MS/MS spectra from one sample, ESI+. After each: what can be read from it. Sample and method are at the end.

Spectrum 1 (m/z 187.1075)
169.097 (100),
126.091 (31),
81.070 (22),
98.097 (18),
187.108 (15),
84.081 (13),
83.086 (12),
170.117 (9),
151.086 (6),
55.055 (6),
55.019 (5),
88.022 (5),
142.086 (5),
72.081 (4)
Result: Likely formula C8H14N2O3 ([M+H]+, ion C8H15N2O3+). CE 27.5.
Structure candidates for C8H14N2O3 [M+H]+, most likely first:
- 4-(5-methyl-2-oxoimidazolidin-4-yl)butanoic acid, CC1NC(=O)NC1CCCC(=O)O: 0.28
- not listed: 0.72
Fragment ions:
- 187.108 = precursor
- 169.097 = C8H13N2O2+ loss of H2O
- 151.086 = C8H11N2O+ loss of 2 H2O
- 142.086 = C7H12NO2+ loss of CH3NO
- 126.091 = C7H12NO+ loss of CH3NO2
- 98.097 = C6H12N+ loss of C2H3NO3
- 84.081 = C5H10N+ loss of C3H5NO3
- 83.086 = C6H11+ loss of C2H4N2O3
- 81.070 = C6H9+ loss of C2H6N2O3
- 72.081 = C4H10N+ loss of C4H5NO3
- 55.055 = C4H7+ loss of C4H8N2O3
- 55.019 = C3H3O+ loss of C5H12N2O2

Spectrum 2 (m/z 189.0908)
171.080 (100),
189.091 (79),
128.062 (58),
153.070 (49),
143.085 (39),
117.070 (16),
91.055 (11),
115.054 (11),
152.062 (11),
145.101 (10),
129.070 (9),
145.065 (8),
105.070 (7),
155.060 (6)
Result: Likely formula C12H12O2 ([M+H]+, ion C12H13O2+). CE 27.5.
Structure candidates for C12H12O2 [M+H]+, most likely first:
- Butylidenephthalide, CCCC=C1OC(=O)c2ccccc21: 0.42
- 3-(2-Methylpropylidene)-1(3H)-isobenzofuranone, CC(C)C=C1OC(=O)c2ccccc21: 0.10
- 3-ethenyl-3-methyl-4H-isochromen-1-one, C=CC1(C)Cc2ccccc2C(=O)O1: 0.05
- 3-[(E)-prop-1-enyl]-3,4-dihydroisochromen-1-one, CC=CC1Cc2ccccc2C(=O)O1: 0.04
- not listed: 0.39
Fragment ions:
- 189.091 = precursor
- 171.080 = C12H11O+ loss of H2O
- 153.070 = C12H9+ loss of 2 H2O
- 152.062 = C12H8+•
- 145.101 = C11H13+ loss of CO2
- 145.065 = C10H9O+ loss of C2H4O
- 143.085 = C11H11+ loss of CH2O2
- 129.070 = C10H9+ loss of C2H4O2
- 128.062 = C10H8+•
- 117.070 = C9H9+ loss of C3H4O2
- 115.054 = C9H7+ loss of C3H6O2
- 105.070 = C8H9+ loss of C4H4O2
- 91.055 = C7H7+ loss of C5H6O2

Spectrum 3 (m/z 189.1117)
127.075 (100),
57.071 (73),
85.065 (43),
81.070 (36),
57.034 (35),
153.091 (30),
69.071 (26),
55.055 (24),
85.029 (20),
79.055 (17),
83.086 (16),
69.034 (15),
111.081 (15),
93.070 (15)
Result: Ion formula C9H17O4+; adduct and structure open. CE 27.5.
Fragment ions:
- 153.091 = C9H13O2+ loss of 2 H2O
- 127.075 = C7H11O2+ loss of C2H6O2
- 111.081 = C7H11O+ loss of C2H6O3
- 93.070 = C7H9+ loss of C2H8O4
- 85.065 = C5H9O+ loss of C4H8O3
- 85.029 = C4H5O2+ loss of C5H12O2
- 83.086 = C6H11+ loss of C3H6O4
- 81.070 = C6H9+ loss of C3H8O4
- 79.055 = C6H7+ loss of C3H10O4
- 69.071 = C5H9+ loss of C4H8O4
- 69.034 = C4H5O+ loss of C5H12O3
- 57.071 = C4H9+ loss of C5H8O4
- 57.034 = C3H5O+ loss of C6H12O3
- 55.055 = C4H7+ loss of C5H10O4

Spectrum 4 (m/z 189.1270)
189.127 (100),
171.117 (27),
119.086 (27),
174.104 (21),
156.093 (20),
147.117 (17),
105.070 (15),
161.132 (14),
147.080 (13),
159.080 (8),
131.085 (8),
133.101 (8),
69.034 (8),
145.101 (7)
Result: Ion formula C13H17O+; adduct and structure open. CE 27.5.
Fragment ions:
- 189.127 = precursor
- 174.104 = C12H14O+•
- 171.117 = C13H15+ loss of H2O
- 161.132 = C12H17+ loss of CO
- 159.080 = C11H11O+ loss of C2H6
- 156.093 = C12H12+•
- 147.117 = C11H15+ loss of C2H2O
- 147.080 = C10H11O+ loss of C3H6
- 145.101 = C11H13+ loss of C2H4O
- 133.101 = C10H13+ loss of C3H4O
- 131.085 = C10H11+ loss of C3H6O
- 119.086 = C9H11+ loss of C4H6O
- 105.070 = C8H9+ loss of C5H8O
- 69.034 = C4H5O+ loss of C9H12

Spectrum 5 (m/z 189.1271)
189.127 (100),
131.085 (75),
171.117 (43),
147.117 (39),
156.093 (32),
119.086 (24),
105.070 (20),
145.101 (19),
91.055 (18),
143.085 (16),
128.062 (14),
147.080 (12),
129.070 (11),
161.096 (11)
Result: Ion formula C13H17O+; adduct and structure open. CE 27.5.
Fragment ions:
- 189.127 = precursor
- 171.117 = C13H15+ loss of H2O
- 161.096 = C11H13O+ loss of C2H4
- 156.093 = C12H12+•
- 147.117 = C11H15+ loss of C2H2O
- 147.080 = C10H11O+ loss of C3H6
- 145.101 = C11H13+ loss of C2H4O
- 143.085 = C11H11+ loss of C2H6O
- 131.085 = C10H11+ loss of C3H6O
- 129.070 = C10H9+ loss of C3H8O
- 128.062 = C10H8+•
- 119.086 = C9H11+ loss of C4H6O
- 105.070 = C8H9+ loss of C5H8O
- 91.055 = C7H7+ loss of C6H10O

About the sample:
Study organism: Coriandrum sativum
Instrument: Q Exactive
Title: Reference metabolome of Coriandrum sativum, several tissues, redundant spectra removed
